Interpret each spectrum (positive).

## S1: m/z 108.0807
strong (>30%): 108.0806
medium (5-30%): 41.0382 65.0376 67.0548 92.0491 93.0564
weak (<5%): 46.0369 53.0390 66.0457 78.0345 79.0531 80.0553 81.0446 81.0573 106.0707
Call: Composition C7H10N+; not identified further. Class: Pyridines and derivatives. Confidence 1.00.
Peak assignments: 41.0382 C3H5+ (loss of C4H5N); 53.0390 C4H5+ (loss of C3H5N); 65.0376 C5H5+ (loss of C2H5N); 67.0548 C5H7+ (loss of C2H3N); 78.0345 C5H4N+ (loss of C2H6); 79.0531 C6H7+ (loss of CH3N); 92.0491 C6H6N+ (loss of CH4); 93.0564 C6H7N+•; 108.0806 precursor

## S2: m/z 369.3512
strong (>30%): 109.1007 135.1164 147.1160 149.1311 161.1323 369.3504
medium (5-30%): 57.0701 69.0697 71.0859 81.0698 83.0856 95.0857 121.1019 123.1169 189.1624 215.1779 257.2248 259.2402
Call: Composition C27H45+; not identified further. Class: Steroids and steroid derivatives. Confidence 1.00.
Peak assignments: 57.0701 C4H9+; 69.0697 C5H9+; 71.0859 C5H11+; 81.0698 C6H9+; 83.0856 C6H11+; 95.0857 C7H11+; 109.1007 C8H13+; 121.1019 C9H13+; 123.1169 C9H15+; 135.1164 C10H15+; 147.1160 C11H15+; 161.1323 C12H17+; 189.1624 C14H21+; 215.1779 C16H23+; 257.2248 C19H29+; 369.3504 precursor

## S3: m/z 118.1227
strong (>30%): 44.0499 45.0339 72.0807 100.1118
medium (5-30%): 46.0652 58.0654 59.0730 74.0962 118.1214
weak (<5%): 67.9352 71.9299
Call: [M+H]+, C6H15NO, CCN(CC)CCO, N,N-Diethylethanolamine [level 2]. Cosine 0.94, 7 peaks.
Peak assignments: 44.0499 C2H6N+ (loss of C4H10O); 45.0339 C2H5O+ (loss of C4H11N); 46.0652 C2H8N+ (loss of C4H8O); 58.0654 C3H8N+ (loss of C3H8O); 72.0807 C4H10N+ (loss of C2H6O); 74.0962 C4H12N+ (loss of C2H4O); 100.1118 C6H14N+ (loss of H2O); 118.1214 precursor

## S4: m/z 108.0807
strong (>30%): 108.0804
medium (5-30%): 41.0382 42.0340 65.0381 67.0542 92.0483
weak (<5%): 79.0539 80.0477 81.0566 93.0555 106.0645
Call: 2,6-Dimethylpyridine, C7H9N, [M+H]+, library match (level 2). SMILES Cc1cccc(C)n1. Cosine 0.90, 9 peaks.
Peak assignments: 41.0382 C3H5+ (loss of C4H5N); 42.0340 C2H4N+ (loss of C5H6); 65.0381 C5H5+ (loss of C2H5N); 67.0542 C5H7+ (loss of C2H3N); 79.0539 C6H7+ (loss of CH3N); 92.0483 C6H6N+ (loss of CH4); 108.0804 precursor

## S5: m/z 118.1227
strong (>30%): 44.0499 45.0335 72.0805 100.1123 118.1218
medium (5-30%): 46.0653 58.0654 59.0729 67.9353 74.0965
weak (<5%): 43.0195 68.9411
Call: N,N-Diethylethanolamine, C6H15NO, [M+H]+, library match (level 2). SMILES C(O)CN(CC)CC. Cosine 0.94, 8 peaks.
Peak assignments: 44.0499 C2H6N+ (loss of C4H10O); 45.0335 C2H5O+ (loss of C4H11N); 46.0653 C2H8N+ (loss of C4H8O); 58.0654 C3H8N+ (loss of C3H8O); 72.0805 C4H10N+ (loss of C2H6O); 74.0965 C4H12N+ (loss of C2H4O); 100.1123 C6H14N+ (loss of H2O); 118.1218 precursor

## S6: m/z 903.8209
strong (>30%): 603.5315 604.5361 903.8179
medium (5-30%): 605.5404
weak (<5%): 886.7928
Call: Unknown.

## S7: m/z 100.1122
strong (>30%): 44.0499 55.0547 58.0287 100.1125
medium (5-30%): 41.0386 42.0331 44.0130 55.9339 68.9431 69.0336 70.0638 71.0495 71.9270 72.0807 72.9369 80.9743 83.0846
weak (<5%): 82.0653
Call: Ion C6H14N+, likely [M+H]+ of C6H13N; structure open. Confidence 0.95.
Candidates for C6H13N [M+H]+, with the chance of each: CC1CCCCN1 0.13; Cyclohexylamine, NC1CCCCC1 0.06; 2,5-dimethylpyrrolidine, CC1CCC(C)N1 0.03; not listed 0.78
Peak assignments: 41.0386 C3H5+ (loss of C3H9N); 42.0331 C2H4N+ (loss of C4H10); 44.0499 C2H6N+ (loss of C4H8); 55.0547 C4H7+ (loss of C2H7N); 72.0807 C4H10N+ (loss of C2H4); 83.0846 C6H11+ (loss of NH3); 100.1125 precursor

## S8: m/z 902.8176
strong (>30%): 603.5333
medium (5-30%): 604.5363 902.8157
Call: [M+NH4]+ of TG 54:3, C57H104O6 (rule-based lipid annotation).
Peak assignments: 603.5333 C39H71O4+; 902.8157 precursor

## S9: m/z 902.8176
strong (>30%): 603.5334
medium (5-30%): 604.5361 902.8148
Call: Level 3: TG 54:3 | C57H104O6 | [M+NH4]+.
Peak assignments: 603.5334 C39H71O4+; 902.8148 precursor

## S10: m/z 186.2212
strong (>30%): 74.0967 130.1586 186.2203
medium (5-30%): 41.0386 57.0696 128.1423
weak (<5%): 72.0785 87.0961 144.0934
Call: Composition C12H28N+; not identified further. Class: Organonitrogen compounds. Confidence 1.00.
Peak assignments: 41.0386 C3H5+; 57.0696 C4H9+; 74.0967 C4H12N+; 128.1423 C8H18N+ (loss of C4H10); 130.1586 C8H20N+ (loss of C4H8); 186.2203 precursor

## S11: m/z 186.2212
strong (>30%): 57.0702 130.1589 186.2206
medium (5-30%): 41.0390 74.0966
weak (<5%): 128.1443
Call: Composition C12H28N+; not identified further. Class: Organonitrogen compounds. Confidence 1.00.
Peak assignments: 41.0390 C3H5+; 57.0702 C4H9+; 74.0966 C4H12N+; 130.1589 C8H20N+ (loss of C4H8); 186.2206 precursor

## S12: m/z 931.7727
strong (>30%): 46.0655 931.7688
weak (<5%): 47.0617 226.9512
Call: Unknown.

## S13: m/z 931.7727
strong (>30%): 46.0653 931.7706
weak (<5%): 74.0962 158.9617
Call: No annotation.

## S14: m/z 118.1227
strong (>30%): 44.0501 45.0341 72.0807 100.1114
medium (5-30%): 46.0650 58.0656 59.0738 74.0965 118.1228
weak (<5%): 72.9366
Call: Neutral formula C6H15NO ([M+H]+); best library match N,N-Diethylethanolamine, SMILES CCN(CC)CCO. Compound class: Organic nitrogen compounds / Organonitrogen compounds. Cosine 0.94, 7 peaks.
Peak assignments: 44.0501 C2H6N+ (loss of C4H10O); 45.0341 C2H5O+ (loss of C4H11N); 46.0650 C2H8N+ (loss of C4H8O); 58.0656 C3H8N+ (loss of C3H8O); 72.0807 C4H10N+ (loss of C2H6O); 74.0965 C4H12N+ (loss of C2H4O); 100.1114 C6H14N+ (loss of H2O); 118.1228 precursor

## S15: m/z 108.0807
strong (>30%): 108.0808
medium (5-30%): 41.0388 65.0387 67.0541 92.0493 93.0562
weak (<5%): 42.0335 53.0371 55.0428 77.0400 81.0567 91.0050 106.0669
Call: [M+H]+, C7H9N, Cc1cccc(C)n1, 2,6-Dimethylpyridine [level 2]. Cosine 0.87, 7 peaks.
Peak assignments: 41.0388 C3H5+ (loss of C4H5N); 42.0335 C2H4N+ (loss of C5H6); 65.0387 C5H5+ (loss of C2H5N); 67.0541 C5H7+ (loss of C2H3N); 92.0493 C6H6N+ (loss of CH4); 93.0562 C6H7N+•; 108.0808 precursor

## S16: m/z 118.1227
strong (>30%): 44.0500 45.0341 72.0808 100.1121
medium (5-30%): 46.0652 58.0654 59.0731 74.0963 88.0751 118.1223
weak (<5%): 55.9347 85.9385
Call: Putatively N,N-Diethylethanolamine (C6H15NO, [M+H]+): CCN(CC)CCO. (Organic nitrogen compounds / Organonitrogen compounds). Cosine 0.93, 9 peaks.
Peak assignments: 44.0500 C2H6N+ (loss of C4H10O); 45.0341 C2H5O+ (loss of C4H11N); 46.0652 C2H8N+ (loss of C4H8O); 58.0654 C3H8N+ (loss of C3H8O); 72.0808 C4H10N+ (loss of C2H6O); 74.0963 C4H12N+ (loss of C2H4O); 100.1121 C6H14N+ (loss of H2O); 118.1223 precursor

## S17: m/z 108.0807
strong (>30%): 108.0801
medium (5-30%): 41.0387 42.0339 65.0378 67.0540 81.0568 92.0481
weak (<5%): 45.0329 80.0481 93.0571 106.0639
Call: 2,6-Dimethylpyridine, C7H9N, [M+H]+, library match (level 2). SMILES Cc1cccc(C)n1. Compound class: Organoheterocyclic compounds > Pyridines and derivatives. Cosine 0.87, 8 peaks.
Peak assignments: 41.0387 C3H5+ (loss of C4H5N); 42.0339 C2H4N+ (loss of C5H6); 65.0378 C5H5+ (loss of C2H5N); 67.0540 C5H7+ (loss of C2H3N); 93.0571 C6H7N+•; 108.0801 precursor

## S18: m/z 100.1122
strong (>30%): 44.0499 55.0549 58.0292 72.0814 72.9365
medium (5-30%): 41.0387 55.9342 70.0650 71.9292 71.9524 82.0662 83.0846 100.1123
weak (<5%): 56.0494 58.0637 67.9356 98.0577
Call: Ion C6H14N+, likely [M+H]+ of C6H13N; structure open. Confidence 0.96.
Candidates for C6H13N [M+H]+, with the chance of each: CC1CCCCN1 0.13; Cyclohexylamine, NC1CCCCC1 0.06; 2,5-dimethylpyrrolidine, CC1CCC(C)N1 0.03; not listed 0.78
Peak assignments: 41.0387 C3H5+ (loss of C3H9N); 44.0499 C2H6N+ (loss of C4H8); 55.0549 C4H7+ (loss of C2H7N); 70.0650 C4H8N+ (loss of C2H6); 72.0814 C4H10N+ (loss of C2H4); 83.0846 C6H11+ (loss of NH3); 100.1123 precursor

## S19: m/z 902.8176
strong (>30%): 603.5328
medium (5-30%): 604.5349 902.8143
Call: triacylglycerol; TG 54:3; C57H104O6; [M+NH4]+.
Peak assignments: 603.5328 C39H71O4+; 902.8143 precursor

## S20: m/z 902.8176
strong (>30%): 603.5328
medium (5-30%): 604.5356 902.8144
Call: Level 3: TG 54:3 | C57H104O6 | [M+NH4]+. Sum composition; the individual chains are not resolved.
Peak assignments: 603.5328 C39H71O4+; 902.8144 precursor

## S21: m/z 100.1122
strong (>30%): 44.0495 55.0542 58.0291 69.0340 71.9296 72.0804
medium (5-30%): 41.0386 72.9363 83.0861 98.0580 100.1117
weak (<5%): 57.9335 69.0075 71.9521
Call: Ion C6H14N+, likely [M+H]+ of C6H13N; structure open. Confidence 0.96.
Candidates for C6H13N [M+H]+, with the chance of each: CC1CCCCN1 0.13; Cyclohexylamine, NC1CCCCC1 0.06; 2,5-dimethylpyrrolidine, CC1CCC(C)N1 0.03; not listed 0.78
Peak assignments: 41.0386 C3H5+ (loss of C3H9N); 44.0495 C2H6N+ (loss of C4H8); 55.0542 C4H7+ (loss of C2H7N); 72.0804 C4H10N+ (loss of C2H4); 83.0861 C6H11+ (loss of NH3); 100.1117 precursor

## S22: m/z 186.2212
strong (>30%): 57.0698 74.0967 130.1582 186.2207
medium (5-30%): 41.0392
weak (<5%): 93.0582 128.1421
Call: Composition C12H28N+; not identified further. Confidence 1.00.
Peak assignments: 41.0392 C3H5+; 57.0698 C4H9+; 74.0967 C4H12N+; 130.1582 C8H20N+ (loss of C4H8); 186.2207 precursor

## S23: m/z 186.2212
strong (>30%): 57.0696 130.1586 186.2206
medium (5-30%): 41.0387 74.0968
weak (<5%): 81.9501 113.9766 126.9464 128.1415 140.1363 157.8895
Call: Composition C12H28N+; not identified further. Confidence 1.00.
Peak assignments: 41.0387 C3H5+; 57.0696 C4H9+; 74.0968 C4H12N+; 130.1586 C8H20N+ (loss of C4H8); 186.2206 precursor

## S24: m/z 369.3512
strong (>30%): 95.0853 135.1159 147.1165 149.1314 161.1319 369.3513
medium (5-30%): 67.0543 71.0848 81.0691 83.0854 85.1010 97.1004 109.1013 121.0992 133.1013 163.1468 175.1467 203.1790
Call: Composition C27H45+; not identified further. Class: Steroids and steroid derivatives. Confidence 1.00.
Peak assignments: 67.0543 C5H7+; 71.0848 C5H11+; 81.0691 C6H9+; 83.0854 C6H11+; 85.1010 C6H13+; 95.0853 C7H11+; 97.1004 C7H13+; 109.1013 C8H13+; 133.1013 C10H13+; 135.1159 C10H15+; 147.1165 C11H15+; 149.1314 C11H17+; 161.1319 C12H17+; 163.1468 C12H19+; 203.1790 C15H23+; 369.3513 precursor

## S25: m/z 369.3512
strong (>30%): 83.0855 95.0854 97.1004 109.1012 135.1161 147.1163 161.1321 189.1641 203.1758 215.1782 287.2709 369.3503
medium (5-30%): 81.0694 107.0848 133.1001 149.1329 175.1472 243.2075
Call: Composition C27H45+; not identified further. Class: Steroids and steroid derivatives. Confidence 1.00.
Peak assignments: 81.0694 C6H9+; 83.0855 C6H11+; 95.0854 C7H11+; 97.1004 C7H13+; 107.0848 C8H11+; 109.1012 C8H13+; 133.1001 C10H13+; 135.1161 C10H15+; 147.1163 C11H15+; 149.1329 C11H17+; 161.1321 C12H17+; 175.1472 C13H19+; 189.1641 C14H21+; 215.1782 C16H23+; 369.3503 precursor

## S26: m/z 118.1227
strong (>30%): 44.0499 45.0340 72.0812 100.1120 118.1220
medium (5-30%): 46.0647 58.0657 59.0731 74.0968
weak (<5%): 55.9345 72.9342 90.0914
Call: N,N-Diethylethanolamine, C6H15NO, [M+H]+, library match (level 2). SMILES CCN(CC)CCO A positional isomer or stereoisomer could give the same spectrum. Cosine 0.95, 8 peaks.
Peak assignments: 44.0499 C2H6N+ (loss of C4H10O); 45.0340 C2H5O+ (loss of C4H11N); 46.0647 C2H8N+ (loss of C4H8O); 58.0657 C3H8N+ (loss of C3H8O); 72.0812 C4H10N+ (loss of C2H6O); 74.0968 C4H12N+ (loss of C2H4O); 100.1120 C6H14N+ (loss of H2O); 118.1220 precursor

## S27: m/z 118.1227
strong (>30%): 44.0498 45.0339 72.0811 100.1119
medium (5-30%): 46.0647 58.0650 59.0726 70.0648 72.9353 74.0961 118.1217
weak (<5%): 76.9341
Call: N,N-Diethylethanolamine, C6H15NO, [M+H]+, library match (level 2). SMILES CCN(CC)CCO. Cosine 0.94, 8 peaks.
Peak assignments: 44.0498 C2H6N+ (loss of C4H10O); 45.0339 C2H5O+ (loss of C4H11N); 46.0647 C2H8N+ (loss of C4H8O); 58.0650 C3H8N+ (loss of C3H8O); 70.0648 C4H8N+ (loss of C2H8O); 72.0811 C4H10N+ (loss of C2H6O); 74.0961 C4H12N+ (loss of C2H4O); 100.1119 C6H14N+ (loss of H2O); 118.1217 precursor

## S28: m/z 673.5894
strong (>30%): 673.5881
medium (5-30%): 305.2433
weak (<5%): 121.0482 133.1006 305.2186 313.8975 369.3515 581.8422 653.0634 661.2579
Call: Not annotated.

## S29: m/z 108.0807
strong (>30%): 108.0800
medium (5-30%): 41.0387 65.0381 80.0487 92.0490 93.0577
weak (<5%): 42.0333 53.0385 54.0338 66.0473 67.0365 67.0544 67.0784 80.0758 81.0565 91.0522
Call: Level 3: C7H9N | [M+H]+ | 2,6-Dimethylpyridine or isomer | Cc1cccc(C)n1. Belongs to Pyridines and derivatives. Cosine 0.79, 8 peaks.
Peak assignments: 41.0387 C3H5+ (loss of C4H5N); 42.0333 C2H4N+ (loss of C5H6); 65.0381 C5H5+ (loss of C2H5N); 67.0544 C5H7+ (loss of C2H3N); 80.0487 C5H6N+ (loss of C2H4); 92.0490 C6H6N+ (loss of CH4); 93.0577 C6H7N+•; 108.0800 precursor

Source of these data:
Source: Homo sapiens
Mass spectrometer: 6545 Q-TOF LC/MS
Data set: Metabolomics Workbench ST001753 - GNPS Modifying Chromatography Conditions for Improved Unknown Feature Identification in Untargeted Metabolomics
